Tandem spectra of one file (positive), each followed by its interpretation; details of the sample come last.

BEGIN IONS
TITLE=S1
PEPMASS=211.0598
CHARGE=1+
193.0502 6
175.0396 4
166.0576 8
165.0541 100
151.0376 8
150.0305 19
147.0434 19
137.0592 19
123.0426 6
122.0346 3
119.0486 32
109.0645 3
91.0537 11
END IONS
Likely formula C10H10O5 ([M+H]+, ion C10H11O5+). Likely class: Benzene and substituted derivatives. RT 0.8 min.
Fragment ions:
  165.0541: C9H9O3+ (CH2O2 lost)
  151.0376: C8H7O3+ (C2H4O2 lost)
  150.0305: C8H6O3+•
  147.0434: C9H7O2+ (CH2O2 + H2O lost)
  137.0592: C8H9O2+ (C2H2O3 lost)
  119.0486: C8H7O+ (C2H4O4 lost)
  91.0537: C7H7+

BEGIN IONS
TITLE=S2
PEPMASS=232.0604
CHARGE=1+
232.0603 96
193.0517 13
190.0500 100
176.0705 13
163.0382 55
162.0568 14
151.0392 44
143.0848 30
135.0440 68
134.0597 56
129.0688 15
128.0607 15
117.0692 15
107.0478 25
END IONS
The ion is C12H10NO4+. RT 2.8 min.
Candidates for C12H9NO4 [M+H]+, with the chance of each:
  CC(=O)Oc1ccc(N2C(=O)C=CC2=O)cc1 (22%)
  not listed (78%)
Fragment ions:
  232.0603: C12H10NO4+ precursor
  190.0500: C10H8NO3+ (C2H2O lost)
  176.0705: C10H10NO2+ (C2O2 lost)
  163.0382: C9H7O3+ (C3H3NO lost)
  151.0392: C8H7O3+ (C4H3NO lost)
  135.0440: C8H7O2+ (C4H3NO2 lost)
  134.0597: C8H8NO+ (C4H2O3 lost)
  129.0688: C10H9+
  128.0607: C10H8+•
  117.0692: C9H9+

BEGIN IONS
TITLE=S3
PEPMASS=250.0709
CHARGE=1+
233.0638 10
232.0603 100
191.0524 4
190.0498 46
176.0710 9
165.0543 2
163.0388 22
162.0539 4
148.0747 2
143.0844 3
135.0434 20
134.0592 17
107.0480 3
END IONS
Likely formula C12H11NO5 ([M+H]+, ion C12H12NO5+). RT 2.8 min.
Fragment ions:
  232.0603: C12H10NO4+ (H2O lost)
  190.0498: C10H8NO3+ (C2H4O2 lost)
  176.0710: C10H10NO2+ (C2H2O3 lost)
  163.0388: C9H7O3+ (C3H5NO2 lost)
  162.0539: C9H8NO2+ (C3H4O3 lost)
  135.0434: C8H7O2+
  134.0592: C8H8NO+

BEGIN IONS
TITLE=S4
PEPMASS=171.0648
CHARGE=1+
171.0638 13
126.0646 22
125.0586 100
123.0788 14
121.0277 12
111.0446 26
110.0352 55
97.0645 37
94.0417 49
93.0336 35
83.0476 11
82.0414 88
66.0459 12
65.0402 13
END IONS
Likely formula C8H10O4 ([M+H]+, ion C8H11O4+). RT 2.5 min.
Candidates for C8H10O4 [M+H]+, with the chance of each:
  Penicillic acid, C=C(C)C(=O)C(=CC(=O)O)OC (46%)
  5-hydroxy-4-methoxy-5-prop-1-en-2-ylfuran-2-one, C=C(C)C1(O)OC(=O)C=C1OC (8%)
  Aspersclerotiorone G, C=C(OC)C1(O)OC(=O)C=C1C (6%)
  3-methoxy-6,6-dimethylpyran-2,5-dione, COC1=CC(=O)C(C)(C)OC1=O (5%)
  not listed (35%)
Fragment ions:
  171.0638: C8H11O4+ precursor
  125.0586: C7H9O2+ (CH2O2 lost)
  121.0277: C7H5O2+ (CH6O2 lost)
  111.0446: C6H7O2+ (C2H4O2 lost)
  110.0352: C6H6O2+•
  97.0645: C6H9O+ (C2H2O3 lost)
  94.0417: C6H6O+•
  93.0336: C6H5O+ (C2H6O3 lost)

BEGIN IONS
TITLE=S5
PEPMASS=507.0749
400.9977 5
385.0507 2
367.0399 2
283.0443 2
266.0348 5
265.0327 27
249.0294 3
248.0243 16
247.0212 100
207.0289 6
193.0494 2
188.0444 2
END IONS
Unassigned. RT 0.7 min.

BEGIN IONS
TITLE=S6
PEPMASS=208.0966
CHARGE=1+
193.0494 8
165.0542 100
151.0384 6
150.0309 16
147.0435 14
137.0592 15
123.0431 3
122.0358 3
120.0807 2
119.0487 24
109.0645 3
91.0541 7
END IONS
The ion is C11H14NO3+. RT 2.6 min.
Fragment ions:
  165.0542: C9H9O3+ (C2H5N lost)
  151.0384: C8H7O3+ (C3H7N lost)
  150.0309: C8H6O3+•
  147.0435: C9H7O2+ (C2H7NO lost)
  137.0592: C8H9O2+ (C3H5NO lost)
  119.0487: C8H7O+ (C3H7NO2 lost)
  91.0541: C7H7+

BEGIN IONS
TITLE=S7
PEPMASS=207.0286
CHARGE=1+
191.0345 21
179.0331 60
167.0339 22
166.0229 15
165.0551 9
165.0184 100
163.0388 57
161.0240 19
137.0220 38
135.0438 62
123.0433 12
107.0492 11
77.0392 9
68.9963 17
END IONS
The ion is C10H7O5+. RT 1.3 min.
Candidates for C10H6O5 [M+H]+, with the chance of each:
  2,5,7-Trihydroxy-1,4-naphthoquinone, O=C1C(O)=CC(=O)c2c(O)cc(O)cc21 (15%)
  5,8-dihydroxynaphthalene-1,2,4-trione, O=C1CC(=O)c2c(O)ccc(O)c2C1=O (14%)
  4,6,8-trihydroxynaphthalene-1,2-dione, O=C1C=C(O)c2cc(O)cc(O)c2C1=O (9%)
  not listed (62%)
Fragment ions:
  179.0331: C9H7O4+ (CO lost)
  165.0184: C8H5O4+ (C2H2O lost)
  163.0388: C9H7O3+ (CO2 lost)
  137.0220: C7H5O3+ (C3H2O2 lost)
  135.0438: C8H7O2+ (C2O3 lost)
  123.0433: C7H7O2+ (C3O3 lost)
  107.0492: C7H7O+ (C3O4 lost)
  77.0392: C6H5+
  68.9963: C3HO2+

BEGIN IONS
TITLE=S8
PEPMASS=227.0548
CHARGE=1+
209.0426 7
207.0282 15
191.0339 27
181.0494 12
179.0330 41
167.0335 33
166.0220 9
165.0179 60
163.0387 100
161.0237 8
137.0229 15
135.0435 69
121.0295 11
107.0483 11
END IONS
Likely formula C10H10O6 ([M+H]+, ion C10H11O6+). RT 0.5 min.
Fragment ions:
  191.0339: C10H7O4+ (2 H2O lost)
  181.0494: C9H9O4+ (CH2O2 lost)
  179.0330: C9H7O4+ (CH4O2 lost)
  167.0335: C8H7O4+ (C2H4O2 lost)
  165.0179: C8H5O4+ (C2H6O2 lost)
  163.0387: C9H7O3+ (CH2O2 + H2O lost)
  161.0237: C9H5O3+ (CH6O3 lost)
  137.0229: C7H5O3+ (C3H6O3 lost)
  135.0435: C8H7O2+ (C2H4O4 lost)
  107.0483: C7H7O+

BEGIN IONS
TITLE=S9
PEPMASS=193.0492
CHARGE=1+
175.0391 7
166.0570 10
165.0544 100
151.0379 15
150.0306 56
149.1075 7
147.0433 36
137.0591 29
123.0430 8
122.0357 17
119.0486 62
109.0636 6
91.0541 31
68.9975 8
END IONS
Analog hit: 4,6,8-trihydroxy-3-methyl-3,4-dihydroisochromen-1-one | CC1OC(=O)c2c(O)cc(O)cc2C1O | [M+H]+ | delta -18.0106 | -H2O. 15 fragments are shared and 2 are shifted. That gives C10H9O4+. The formula is firmer than the structure. RT 2.6 min.
Fragment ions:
  175.0391: C10H7O3+ (H2O lost)
  165.0544: C9H9O3+ (CO lost)
  151.0379: C8H7O3+ (C2H2O lost)
  150.0306: C8H6O3+•
  147.0433: C9H7O2+ (CH2O2 lost)
  137.0591: C8H9O2+ (C2O2 lost)
  123.0430: C7H7O2+ (C3H2O2 lost)
  122.0357: C7H6O2+•
  119.0486: C8H7O+ (C2H2O3 lost)
  109.0636: C7H9O+ (C3O3 lost)
  91.0541: C7H7+

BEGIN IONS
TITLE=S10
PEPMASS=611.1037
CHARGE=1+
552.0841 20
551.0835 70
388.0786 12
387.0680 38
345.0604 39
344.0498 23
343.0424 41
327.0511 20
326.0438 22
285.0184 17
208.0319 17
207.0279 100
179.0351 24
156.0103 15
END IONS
C29H14F3N8O5+ fits the precursor and fragments; [M+H]+ of C29H13F3N8O5. Structure not assigned. RT 2.8 min.
Fragment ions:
  207.0279: C10H7O5+

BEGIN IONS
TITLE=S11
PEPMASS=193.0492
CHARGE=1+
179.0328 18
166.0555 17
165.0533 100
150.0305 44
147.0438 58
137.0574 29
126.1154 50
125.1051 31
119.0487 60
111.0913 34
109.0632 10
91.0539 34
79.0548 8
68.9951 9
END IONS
The ion is C10H9O4+. Another ion of the same compound would help confirm this. RT 1.4 min.
Fragment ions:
  179.0328: C9H7O4+ (CH2 lost)
  165.0533: C9H9O3+ (CO lost)
  150.0305: C8H6O3+•
  147.0438: C9H7O2+ (CH2O2 lost)
  119.0487: C8H7O+ (C2H2O3 lost)
  91.0539: C7H7+
  79.0548: C6H7+

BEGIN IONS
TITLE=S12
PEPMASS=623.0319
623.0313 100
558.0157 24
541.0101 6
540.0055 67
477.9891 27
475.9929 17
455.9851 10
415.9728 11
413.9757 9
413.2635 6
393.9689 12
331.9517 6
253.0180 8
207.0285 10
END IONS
Unassigned. RT 0.8 min.

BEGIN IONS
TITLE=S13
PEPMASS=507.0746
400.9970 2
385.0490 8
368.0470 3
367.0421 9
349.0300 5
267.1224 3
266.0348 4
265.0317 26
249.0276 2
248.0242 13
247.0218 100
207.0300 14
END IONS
Unknown. RT 0.6 min.

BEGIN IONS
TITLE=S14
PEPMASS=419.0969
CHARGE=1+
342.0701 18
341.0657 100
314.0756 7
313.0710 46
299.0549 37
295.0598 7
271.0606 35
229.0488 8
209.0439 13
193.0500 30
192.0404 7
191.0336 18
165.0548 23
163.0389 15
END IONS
The ion is C20H19O10+. RT 2.8 min.
Fragment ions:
  341.0657: C18H13O7+ (C2H6O3 lost)
  299.0549: C16H11O6+
  295.0598: C17H11O5+
  229.0488: C13H9O4+
  209.0439: C10H9O5+
  193.0500: C10H9O4+
  191.0336: C10H7O4+
  165.0548: C9H9O3+
  163.0389: C9H7O3+

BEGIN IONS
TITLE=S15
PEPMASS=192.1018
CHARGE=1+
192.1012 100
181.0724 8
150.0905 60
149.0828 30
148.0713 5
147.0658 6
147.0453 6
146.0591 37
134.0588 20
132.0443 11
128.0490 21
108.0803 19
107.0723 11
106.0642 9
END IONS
The ion is C11H14NO2+. RT 2.4 min.
Fragment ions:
  192.1012: C11H14NO2+ precursor
  150.0905: C9H12NO+ (C2H2O lost)
  149.0828: C9H11NO+•
  146.0591: C9H8NO+ (C2H6O lost)
  134.0588: C8H8NO+ (C3H6O lost)
  132.0443: C8H6NO+ (C3H8O lost)
  128.0490: C9H6N+ (C2H8O2 lost)
  108.0803: C7H10N+ (C4H4O2 lost)
  107.0723: C7H9N+•
  106.0642: C7H8N+ (C4H6O2 lost)

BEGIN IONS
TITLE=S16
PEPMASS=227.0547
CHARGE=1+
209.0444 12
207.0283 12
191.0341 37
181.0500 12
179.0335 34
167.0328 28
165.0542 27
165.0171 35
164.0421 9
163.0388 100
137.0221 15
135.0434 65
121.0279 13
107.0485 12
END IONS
Likely formula C10H10O6 ([M+H]+, ion C10H11O6+). RT 1.1 min.
Fragment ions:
  209.0444: C10H9O5+ (H2O lost)
  191.0341: C10H7O4+ (2 H2O lost)
  181.0500: C9H9O4+ (CH2O2 lost)
  179.0335: C9H7O4+ (CH4O2 lost)
  167.0328: C8H7O4+ (C2H4O2 lost)
  165.0542: C9H9O3+ (CH2O3 lost)
  165.0171: C8H5O4+ (C2H6O2 lost)
  163.0388: C9H7O3+ (CH2O2 + H2O lost)
  137.0221: C7H5O3+ (C3H6O3 lost)
  135.0434: C8H7O2+ (C2H4O4 lost)
  121.0279: C7H5O2+
  107.0485: C7H7O+

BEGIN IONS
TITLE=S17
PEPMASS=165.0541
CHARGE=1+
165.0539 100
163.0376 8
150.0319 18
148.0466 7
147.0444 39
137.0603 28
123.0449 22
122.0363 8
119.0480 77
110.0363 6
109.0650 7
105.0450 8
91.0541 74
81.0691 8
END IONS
The ion is C9H9O3+. RT 2.6 min.
Fragment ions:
  165.0539: C9H9O3+ precursor
  147.0444: C9H7O2+ (H2O lost)
  122.0363: C7H6O2+•
  119.0480: C8H7O+ (CH2O2 lost)
  109.0650: C7H9O+ (C2O2 lost)
  91.0541: C7H7+ (C2H2O3 lost)
  81.0691: C6H9+ (C3O3 lost)

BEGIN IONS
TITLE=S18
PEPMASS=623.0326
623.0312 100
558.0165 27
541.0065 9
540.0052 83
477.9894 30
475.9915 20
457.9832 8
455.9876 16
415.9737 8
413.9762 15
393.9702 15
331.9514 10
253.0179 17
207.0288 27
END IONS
No confident match or formula. RT 1.5 min.

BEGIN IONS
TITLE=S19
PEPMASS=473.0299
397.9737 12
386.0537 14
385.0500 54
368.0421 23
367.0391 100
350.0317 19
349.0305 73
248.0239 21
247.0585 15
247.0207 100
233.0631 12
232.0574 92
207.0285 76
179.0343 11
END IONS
No confident match or formula. RT 2.1 min.

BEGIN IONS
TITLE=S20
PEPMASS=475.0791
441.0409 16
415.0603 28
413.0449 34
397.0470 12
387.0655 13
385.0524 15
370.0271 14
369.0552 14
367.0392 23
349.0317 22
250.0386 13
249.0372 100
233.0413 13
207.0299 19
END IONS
Not annotated. RT 1.5 min.

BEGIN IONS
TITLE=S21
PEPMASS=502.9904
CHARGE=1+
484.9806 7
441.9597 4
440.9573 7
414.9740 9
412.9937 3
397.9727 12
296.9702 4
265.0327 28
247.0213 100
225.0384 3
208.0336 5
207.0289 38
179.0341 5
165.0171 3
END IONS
Level 4: C14H6ClF2N8O9+. RT 1.7 min.

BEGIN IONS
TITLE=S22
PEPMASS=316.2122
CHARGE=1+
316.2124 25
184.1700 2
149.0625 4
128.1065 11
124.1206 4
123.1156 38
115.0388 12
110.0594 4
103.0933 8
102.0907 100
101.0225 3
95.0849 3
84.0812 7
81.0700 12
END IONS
Likely formula C16H29NO5 ([M+H]+, ion C16H30NO5+). RT 2.3 min.
Candidates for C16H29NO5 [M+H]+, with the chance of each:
  COC(=O)CCC(=O)OCCN1C(C)(C)CC(O)CC1(C)C (11%)
  CC1(C)CC(OC(=O)CCCC(=O)O)CC(C)(C)N1CCO (in silico) (3%)
  COC(=O)CCC(=O)OC1CC(C)(C)N(CCO)C(C)(C)C1 (in silico) (3%)
  not listed (83%)
Fragment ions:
  316.2124: C16H30NO5+ precursor
  128.1065: C7H14NO+
  123.1156: C9H15+
  115.0388: C5H7O3+
  110.0594: C6H8NO+
  102.0907: C5H12NO+
  84.0812: C5H10N+
  81.0700: C6H9+

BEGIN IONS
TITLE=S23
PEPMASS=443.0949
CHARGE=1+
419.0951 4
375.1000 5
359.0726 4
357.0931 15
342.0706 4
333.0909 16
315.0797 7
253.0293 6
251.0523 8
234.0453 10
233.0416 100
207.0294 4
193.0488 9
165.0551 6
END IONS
The ion is C20H20NaO10+. RT 0.8 min.
Fragment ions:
  359.0726: C16H16NaO8+ (C4H4O2 lost)
  357.0931: C17H18NaO7+ (C3H2O3 lost)
  251.0523: C10H12NaO6+
  233.0416: C10H10NaO5+
  193.0488: C10H9O4+
  165.0551: C9H9O3+

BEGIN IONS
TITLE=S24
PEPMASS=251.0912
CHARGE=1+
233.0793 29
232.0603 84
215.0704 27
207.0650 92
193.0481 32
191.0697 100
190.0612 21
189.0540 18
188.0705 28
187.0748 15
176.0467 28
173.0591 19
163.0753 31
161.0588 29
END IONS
Likely formula C13H14O5 ([M+H]+, ion C13H15O5+). RT 2.7 min.
Candidates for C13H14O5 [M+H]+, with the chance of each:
  CC(=O)C1c2cc(O)cc(O)c2C(=O)CC1(C)O (24%)
  CC(=O)CC1(O)CC(=O)c2c(O)cc(O)cc2C1 (15%)
  azanigerone E, CC(O)CC1=CC2=CC(=O)C(C)(O)C(=O)C2=CO1 (8%)
  not listed (53%)
Fragment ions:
  233.0793: C13H13O4+ (H2O lost)
  215.0704: C13H11O3+ (2 H2O lost)
  207.0650: C11H11O4+ (C2H4O lost)
  193.0481: C10H9O4+ (C3H6O lost)
  191.0697: C11H11O3+ (C2H4O2 lost)
  190.0612: C11H10O3+•
  189.0540: C11H9O3+ (C2H6O2 lost)
  187.0748: C12H11O2+ (CH2O2 + H2O lost)
  176.0467: C10H8O3+•
  173.0591: C11H9O2+ (C2H6O3 lost)
  163.0753: C10H11O2+ (C3H4O3 lost)
  161.0588: C10H9O2+ (C3H6O3 lost)

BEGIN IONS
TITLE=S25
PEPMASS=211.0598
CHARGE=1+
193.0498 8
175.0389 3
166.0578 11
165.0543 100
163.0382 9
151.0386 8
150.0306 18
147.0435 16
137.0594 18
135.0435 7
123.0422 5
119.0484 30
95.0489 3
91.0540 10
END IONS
The ion is C10H11O5+. RT 1.3 min.
Fragment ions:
  193.0498: C10H9O4+ (H2O lost)
  165.0543: C9H9O3+ (CH2O2 lost)
  163.0382: C9H7O3+ (CH4O2 lost)
  151.0386: C8H7O3+ (C2H4O2 lost)
  150.0306: C8H6O3+•
  147.0435: C9H7O2+ (CH2O2 + H2O lost)
  137.0594: C8H9O2+ (C2H2O3 lost)
  135.0435: C8H7O2+ (C2H4O3 lost)
  119.0484: C8H7O+ (C2H4O4 lost)
  91.0540: C7H7+

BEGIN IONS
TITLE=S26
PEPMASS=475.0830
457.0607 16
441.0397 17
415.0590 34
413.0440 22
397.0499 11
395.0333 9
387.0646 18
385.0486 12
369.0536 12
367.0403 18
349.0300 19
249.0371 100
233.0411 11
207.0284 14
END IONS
Unassigned. RT 1.4 min.

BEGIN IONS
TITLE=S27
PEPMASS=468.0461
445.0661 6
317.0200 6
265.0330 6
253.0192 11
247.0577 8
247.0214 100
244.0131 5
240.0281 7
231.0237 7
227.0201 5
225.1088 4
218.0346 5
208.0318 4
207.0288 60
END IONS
Unassigned. RT 2.1 min.

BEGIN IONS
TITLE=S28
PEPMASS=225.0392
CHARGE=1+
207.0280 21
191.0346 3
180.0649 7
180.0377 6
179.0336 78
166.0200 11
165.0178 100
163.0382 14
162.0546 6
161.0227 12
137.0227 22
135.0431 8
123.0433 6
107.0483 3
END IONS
Likely formula C10H8O6 ([M+H]+, ion C10H9O6+). RT 0.2 min.
Candidates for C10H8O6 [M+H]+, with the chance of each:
  Herbaric acid, O=C(O)CC1OC(=O)c2c(O)cc(O)cc21 (36%)
  2,4-Dihydroxy-6-(1,2-dioxopropyl)benzoic acid, CC(=O)C(=O)c1cc(O)cc(O)c1C(=O)O (9%)
  not listed (55%)
Fragment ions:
  207.0280: C10H7O5+ (H2O lost)
  179.0336: C9H7O4+ (CH2O2 lost)
  165.0178: C8H5O4+ (C2H4O2 lost)
  163.0382: C9H7O3+ (CH2O3 lost)
  161.0227: C9H5O3+ (CH2O2 + H2O lost)
  137.0227: C7H5O3+ (C3H4O3 lost)
  135.0431: C8H7O2+ (C2H2O4 lost)
  123.0433: C7H7O2+

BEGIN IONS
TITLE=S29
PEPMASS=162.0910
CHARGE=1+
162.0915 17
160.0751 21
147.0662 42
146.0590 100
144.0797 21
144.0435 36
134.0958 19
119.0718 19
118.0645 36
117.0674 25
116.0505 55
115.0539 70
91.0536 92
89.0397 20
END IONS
The ion is C10H12NO+. RT 2.7 min.
Fragment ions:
  162.0915: C10H12NO+ precursor
  146.0590: C9H8NO+ (CH4 lost)
  144.0797: C10H10N+ (H2O lost)
  134.0958: C9H12N+ (CO lost)
  119.0718: C8H9N+•
  118.0645: C8H8N+ (C2H4O lost)
  115.0539: C9H7+ (CH5NO lost)
  91.0536: C7H7+ (C3H5NO lost)

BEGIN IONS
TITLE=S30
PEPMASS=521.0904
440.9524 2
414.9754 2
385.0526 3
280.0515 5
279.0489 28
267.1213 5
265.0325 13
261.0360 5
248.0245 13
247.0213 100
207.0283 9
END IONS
No annotation. RT 0.4 min.

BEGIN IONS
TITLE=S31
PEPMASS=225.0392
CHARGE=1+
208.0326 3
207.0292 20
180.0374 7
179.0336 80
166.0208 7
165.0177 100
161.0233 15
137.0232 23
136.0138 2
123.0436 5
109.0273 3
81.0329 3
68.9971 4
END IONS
Likely formula C10H8O6 ([M+H]+, ion C10H9O6+). RT 1.8 min.
Candidates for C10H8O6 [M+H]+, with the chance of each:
  Herbaric acid, O=C(O)CC1OC(=O)c2c(O)cc(O)cc21 (30%)
  2,4-Dihydroxy-6-(1,2-dioxopropyl)benzoic acid, CC(=O)C(=O)c1cc(O)cc(O)c1C(=O)O (9%)
  not listed (61%)
Fragment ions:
  207.0292: C10H7O5+ (H2O lost)
  179.0336: C9H7O4+ (CH2O2 lost)
  165.0177: C8H5O4+ (C2H4O2 lost)
  161.0233: C9H5O3+ (CH2O2 + H2O lost)
  137.0232: C7H5O3+ (C3H4O3 lost)
  123.0436: C7H7O2+

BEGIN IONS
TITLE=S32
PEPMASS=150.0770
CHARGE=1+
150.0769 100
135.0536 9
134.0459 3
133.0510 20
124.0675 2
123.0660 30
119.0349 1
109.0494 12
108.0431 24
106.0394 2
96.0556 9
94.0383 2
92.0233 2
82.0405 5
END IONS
[M+H]+ of 3-methyladenine (C6H7N5); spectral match. Cn1cnc(N)c2ncnc1-2 Alternative with the same formula: Cn1cnc(=N)c2[nH]cnc21. RT 2.6 min.
Fragment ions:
  150.0769: C6H8N5+ precursor
  135.0536: C5H5N5+•
  134.0459: C5H4N5+ (CH4 lost)
  133.0510: C6H5N4+ (NH3 lost)
  123.0660: C5H7N4+ (HCN lost)
  108.0431: C4H4N4+•
  106.0394: C5H4N3+ (CH4N2 lost)
  96.0556: C4H6N3+ (C2H2N2 lost)
  92.0233: C4H2N3+ (C2H6N2 lost)
  82.0405: C3H4N3+ (C3H4N2 lost)

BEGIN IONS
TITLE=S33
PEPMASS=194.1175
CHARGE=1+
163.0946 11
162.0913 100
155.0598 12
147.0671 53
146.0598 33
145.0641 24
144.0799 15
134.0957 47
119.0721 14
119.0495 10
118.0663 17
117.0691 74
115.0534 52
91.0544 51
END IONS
Likely formula C11H15NO2 ([M+H]+, ion C11H16NO2+). RT 2.7 min.
Fragment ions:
  162.0913: C10H12NO+ (CH4O lost)
  147.0671: C9H9NO+•
  146.0598: C9H8NO+ (C2H8O lost)
  145.0641: C10H9O+ (CH7NO lost)
  144.0799: C10H10N+ (CH6O2 lost)
  134.0957: C9H12N+ (C2H4O2 lost)
  119.0495: C8H7O+ (C3H9NO lost)
  117.0691: C9H9+ (C2H7NO2 lost)
  115.0534: C9H7+ (C2H9NO2 lost)
  91.0544: C7H7+

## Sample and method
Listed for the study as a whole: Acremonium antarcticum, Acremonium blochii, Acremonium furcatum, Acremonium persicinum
Acquired on: impact HD
Preparation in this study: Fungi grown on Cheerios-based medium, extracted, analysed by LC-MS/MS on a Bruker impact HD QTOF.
Method: LC-MS/MS, Bruker impact HD
Medium: Cheerios-based medium
Data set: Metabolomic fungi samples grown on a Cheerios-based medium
